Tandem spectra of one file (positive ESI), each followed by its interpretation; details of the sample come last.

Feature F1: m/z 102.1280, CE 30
strong (>30%): 102.1281 [precursor]
medium (5-30%): 74.0967 [C4H12N+ (loss of C2H4)] 60.0812 [C3H10N+ (loss of C3H6)]
weak (<5%): 58.0656 [C3H8N+ (loss of C3H8)] 72.0811 [C4H10N+ (loss of C2H6)] 74.0602 85.9159 73.0627
Assignment: Composition C6H16N+; not identified further. Likely class: Organonitrogen compounds. Confidence 1.00. It comes off at 13.4 min.

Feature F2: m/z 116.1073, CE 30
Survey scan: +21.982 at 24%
strong (>30%): 72.0811 [C4H10N+ (loss of C2H4O)]
medium (5-30%): 74.0967 [C4H12N+ (loss of C2H2O)] 98.0968 [C6H12N+ (loss of H2O)] 116.1075 [precursor]
Assignment: Composition C6H14NO+; not identified further. Confidence 1.00. It comes off at 13.5 min.

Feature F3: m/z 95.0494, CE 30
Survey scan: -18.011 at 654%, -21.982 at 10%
strong (>30%): 95.0495 [precursor]
medium (5-30%): 53.0391 [C4H5+ (loss of C2H2O)] 67.0545 [C5H7+ (loss of CO)]
weak (<5%): 85.0922
Assignment: Composition C6H7O+; not identified further. Confidence 0.96. It comes off at 13.5 min.
Structure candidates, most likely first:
2-propa-1,2-dienylcyclopropan-1-one, C=C=CC1CC1=O as [M+H]+ 6%
2-ethynylbut-3-enal, C#CC(C=C)C=O as [M+H]+ 6%
5-Methylfurfuryl alcohol, Cc1ccc(CO)o1 as [M+H-H2O]+ 6%
not listed 82%

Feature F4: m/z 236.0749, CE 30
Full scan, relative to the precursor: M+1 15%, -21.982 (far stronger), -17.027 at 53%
strong (>30%): 219.0478 [C12H11O2S+ (loss of NH3)]
medium (5-30%): 141.0009 [C6H5O2S+ (*S(=O)(=O)c1ccccc1)] 200.1372
weak (<5%): 95.0487 [C6H7O+]
Assignment: C12H10O2S, seen as [M+NH4]+; assigned to Diphenylsulfone, O=S(=O)(c1ccccc1)c1ccccc1. Confidence 0.95. It comes off at 13.5 min.
Structure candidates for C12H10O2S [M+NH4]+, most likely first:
Diphenylsulfone, O=S(=O)(c1ccccc1)c1ccccc1 95%
not listed 5%

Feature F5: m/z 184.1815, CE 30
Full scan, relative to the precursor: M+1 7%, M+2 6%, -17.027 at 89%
strong (>30%): 113.1076 [C6H13N2+ (loss of C4H9N)] 72.0810 [C4H10N+]
medium (5-30%): 96.0813 [C6H10N+ (loss of C4H12N2)] 139.1234 [C8H15N2+ (loss of C2H7N)]
Assignment: Composition C10H22N3+; not identified further. Confidence 1.00. It comes off at 13.5 min.

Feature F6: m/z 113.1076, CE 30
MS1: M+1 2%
strong (>30%): 70.0654 [C4H8N+ (loss of C2H5N)] 96.0810 [C6H10N+ (loss of NH3)] 113.1076 [precursor]
medium (5-30%): 58.0655 [C3H8N+ (loss of C3H5N)] 56.0497 [C3H6N+ (loss of C3H7N)]
Assignment: Composition C6H13N2+; not identified further. Confidence 1.00. It comes off at 13.5 min.

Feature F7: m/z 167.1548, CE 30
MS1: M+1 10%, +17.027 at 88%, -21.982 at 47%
strong (>30%): 167.1548 [precursor]
medium (5-30%): 125.1075 [C7H13N2+ (loss of C3H6)]
weak (<5%): 139.1234 [C8H15N2+ (loss of C2H4)] 124.1125 [C8H14N+ (loss of C2H5N)] 126.1279 [C8H16N+ (loss of C2H3N)] 111.0211 81.0102
Assignment: Composition C10H19N2+; not identified further. Confidence 1.00. It comes off at 13.5 min.

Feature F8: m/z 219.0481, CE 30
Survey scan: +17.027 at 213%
strong (>30%): 219.0483 [precursor] 141.0009 [C6H5O2S+ (loss of C6H6)] 95.0495 [C6H7O+]
medium (5-30%): 105.0452 53.0390 [C4H5+] 82.9450 77.0391 [C6H5+]
Assignment: Likely formula C12H10O2S ([M+H]+, ion C12H11O2S+). Confidence 1.00. It comes off at 13.5 min.
Structure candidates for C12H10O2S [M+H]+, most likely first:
Diphenylsulfone, O=S(=O)(c1ccccc1)c1ccccc1 47%
not listed 53%

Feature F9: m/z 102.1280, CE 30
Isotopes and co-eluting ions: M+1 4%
strong (>30%): 102.1280 [precursor]
medium (5-30%): 60.0812 [C3H10N+ (loss of C3H6)] 74.0966 [C4H12N+ (loss of C2H4)]
weak (<5%): 58.0656 [C3H8N+ (loss of C3H8)] 74.0603 86.0210 74.9627
Assignment: Composition C6H16N+; not identified further. Confidence 1.00. It comes off at 13.5 min.

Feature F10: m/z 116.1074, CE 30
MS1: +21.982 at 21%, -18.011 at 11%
strong (>30%): 72.0810 [C4H10N+ (loss of C2H4O)] 98.0965 [C6H12N+ (loss of H2O)] 74.0965 [C4H12N+ (loss of C2H2O)]
medium (5-30%): 116.1073 [precursor]
Assignment: Composition C6H14NO+; not identified further. Confidence 1.00. It comes off at 13.5 min.

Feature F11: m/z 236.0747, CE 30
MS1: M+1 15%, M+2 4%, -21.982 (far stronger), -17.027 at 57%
strong (>30%): 219.0477 [C12H11O2S+ (loss of NH3)]
medium (5-30%): 141.0011 [C6H5O2S+ (*S(=O)(=O)c1ccccc1)] 200.1449 95.0493 [C6H7O+] 233.1081 165.0952 87.9333
Assignment: C12H10O2S, seen as [M+NH4]+; assigned to Diphenylsulfone, O=S(=O)(c1ccccc1)c1ccccc1. Confidence 0.94. It comes off at 13.5 min.
Structure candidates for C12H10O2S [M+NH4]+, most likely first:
Diphenylsulfone, O=S(=O)(c1ccccc1)c1ccccc1 94%
not listed 6%

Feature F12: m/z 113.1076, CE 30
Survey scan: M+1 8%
strong (>30%): 70.0653 [C4H8N+ (loss of C2H5N)] 96.0810 [C6H10N+ (loss of NH3)] 113.1075 [precursor]
medium (5-30%): 58.0655 [C3H8N+ (loss of C3H5N)] 56.0499 [C3H6N+ (loss of C3H7N)] 72.0807 [C4H10N+ (loss of C2H3N)]
Assignment: Composition C6H13N2+; not identified further. Confidence 1.00. It comes off at 13.5 min.

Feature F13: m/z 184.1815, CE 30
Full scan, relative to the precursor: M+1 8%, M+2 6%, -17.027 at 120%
strong (>30%): 113.1076 [C6H13N2+ (loss of C4H9N)] 72.0810 [C4H10N+]
medium (5-30%): 139.1236 [C8H15N2+ (loss of C2H7N)] 96.0811 [C6H10N+ (loss of C4H12N2)]
weak (<5%): 184.1825 [precursor]
Assignment: Composition C10H22N3+; not identified further. Confidence 1.00. It comes off at 13.5 min.

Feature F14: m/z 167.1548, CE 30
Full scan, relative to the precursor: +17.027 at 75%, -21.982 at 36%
strong (>30%): 167.1548 [precursor]
medium (5-30%): 125.1079 [C7H13N2+ (loss of C3H6)]
weak (<5%): 84.9598 124.1129 [C8H14N+ (loss of C2H5N)] 139.1234 [C8H15N2+ (loss of C2H4)] 106.8560
Assignment: Composition C10H19N2+; not identified further. Confidence 0.99. It comes off at 13.5 min.

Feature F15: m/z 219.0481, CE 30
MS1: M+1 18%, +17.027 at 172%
strong (>30%): 219.0479 [precursor] 141.0008 [C6H5O2S+ (loss of C6H6)] 95.0494 [C6H7O+]
medium (5-30%): 105.0449 53.0390 [C4H5+]
Assignment: Likely formula C12H10O2S ([M+H]+, ion C12H11O2S+). Likely class: Benzene and substituted derivatives. Confidence 1.00. It comes off at 13.5 min.
Structure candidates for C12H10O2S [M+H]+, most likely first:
Diphenylsulfone, O=S(=O)(c1ccccc1)c1ccccc1 47%
not listed 53%

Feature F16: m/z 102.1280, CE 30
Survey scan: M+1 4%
strong (>30%): 102.1280 [precursor]
medium (5-30%): 60.0812 [C3H10N+ (loss of C3H6)] 74.0966 [C4H12N+ (loss of C2H4)] 58.0655 [C3H8N+ (loss of C3H8)]
weak (<5%): 74.0601 72.0809 [C4H10N+ (loss of C2H6)] 98.0259
Assignment: Composition C6H16N+; not identified further. Confidence 1.00. It comes off at 13.6 min.

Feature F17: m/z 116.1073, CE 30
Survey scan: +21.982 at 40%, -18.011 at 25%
strong (>30%): 72.0811 [C4H10N+ (loss of C2H4O)] 98.0965 [C6H12N+ (loss of H2O)] 116.1069 [precursor]
medium (5-30%): 74.0964 [C4H12N+ (loss of C2H2O)] 73.0841 58.0615
Assignment: Composition C6H14NO+; not identified further. Confidence 1.00. It comes off at 13.6 min.

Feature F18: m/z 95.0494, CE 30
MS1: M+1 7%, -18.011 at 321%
strong (>30%): 95.0494 [precursor]
medium (5-30%): 67.0542 [C5H7+ (loss of CO)]
weak (<5%): 52.0125 55.0547
Assignment: Composition C6H7O+; not identified further. Confidence 0.95. It comes off at 13.6 min.
Structure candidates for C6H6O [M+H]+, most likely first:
3-methylpenta-1,2,4-trien-1-one, C=CC(C)=C=C=O 7%
hexa-1,2,3-trien-1-one, CCC=C=C=C=O 4%
not listed 89%

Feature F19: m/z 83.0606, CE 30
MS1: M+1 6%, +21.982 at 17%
strong (>30%): 83.0606 [precursor]
weak (<5%): 56.0499 [C3H6N+ (loss of HCN)] 55.0546
Assignment: Likely formula C4H6N2 ([M+H]+, ion C4H7N2+). Confidence 0.93. It comes off at 13.6 min.
Structure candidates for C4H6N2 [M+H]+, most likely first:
Fomepizole, Cc1cn[nH]c1 35%
4-methylimidazole, Cc1cnc[nH]1 5%
N-methylpyrazole, Cn1cccn1 4%
5-methyl-1H-pyrazole, Cc1ccn[nH]1 3%
1-Methylimidazole, Cn1ccnc1 3%
not listed 50%

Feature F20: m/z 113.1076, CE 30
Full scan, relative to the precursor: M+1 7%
strong (>30%): 70.0654 [C4H8N+ (loss of C2H5N)] 96.0810 [C6H10N+ (loss of NH3)] 113.1076 [precursor]
medium (5-30%): 58.0655 [C3H8N+ (loss of C3H5N)] 72.0809 [C4H10N+ (loss of C2H3N)]
Assignment: Composition C6H13N2+; not identified further. Confidence 1.00. It comes off at 13.6 min.

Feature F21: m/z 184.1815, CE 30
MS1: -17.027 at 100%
strong (>30%): 113.1076 [C6H13N2+ (loss of C4H9N)] 72.0810 [C4H10N+]
Assignment: Composition C10H22N3+; not identified further. Confidence 1.00. It comes off at 13.6 min.

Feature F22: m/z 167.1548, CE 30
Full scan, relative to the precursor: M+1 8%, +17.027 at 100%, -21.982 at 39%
strong (>30%): 167.1548 [precursor]
medium (5-30%): 125.1076 [C7H13N2+ (loss of C3H6)]
weak (<5%): 139.1236 [C8H15N2+ (loss of C2H4)] 84.9599 138.1156 126.1291 141.9585 105.8997 54.9099
Assignment: Composition C10H19N2+; not identified further. Confidence 0.99. It comes off at 13.6 min.

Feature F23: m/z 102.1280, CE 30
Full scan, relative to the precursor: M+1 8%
strong (>30%): 102.1280 [precursor]
medium (5-30%): 60.0811 [C3H10N+ (loss of C3H6)] 74.0966 [C4H12N+ (loss of C2H4)] 58.0655 [C3H8N+ (loss of C3H8)]
weak (<5%): 74.0601 72.0809 [C4H10N+ (loss of C2H6)] 77.9395
Assignment: Composition C6H16N+; not identified further. Likely class: Organonitrogen compounds. Confidence 1.00. It comes off at 13.6 min.

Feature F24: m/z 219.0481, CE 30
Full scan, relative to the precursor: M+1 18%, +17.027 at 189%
strong (>30%): 219.0481 [precursor] 141.0009 [C6H5O2S+ (loss of C6H6)] 95.0494 [C6H7O+]
medium (5-30%): 105.0451 53.0390 [C4H5+] 82.9449
Assignment: Likely formula C12H10O2S ([M+H]+, ion C12H11O2S+). Confidence 1.00. It comes off at 13.6 min.
Structure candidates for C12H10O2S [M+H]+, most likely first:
Diphenylsulfone, O=S(=O)(c1ccccc1)c1ccccc1 47%
not listed 53%

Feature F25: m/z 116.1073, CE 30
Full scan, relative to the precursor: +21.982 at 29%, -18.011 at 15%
strong (>30%): 72.0811 [C4H10N+ (loss of C2H4O)] 98.0966 [C6H12N+ (loss of H2O)] 74.0965 [C4H12N+ (loss of C2H2O)]
medium (5-30%): 116.1071 [precursor]
Assignment: Composition C6H14NO+; not identified further. Confidence 1.00. It comes off at 13.6 min.

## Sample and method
Organism: Homo sapiens
Instrument: Thermo Q Exactive Plus Orbitrap
Method: HILIC, positive mode
Material: jejunum lumen supernatant
Time: time point 12
Sample: factor: Time point 12
Title: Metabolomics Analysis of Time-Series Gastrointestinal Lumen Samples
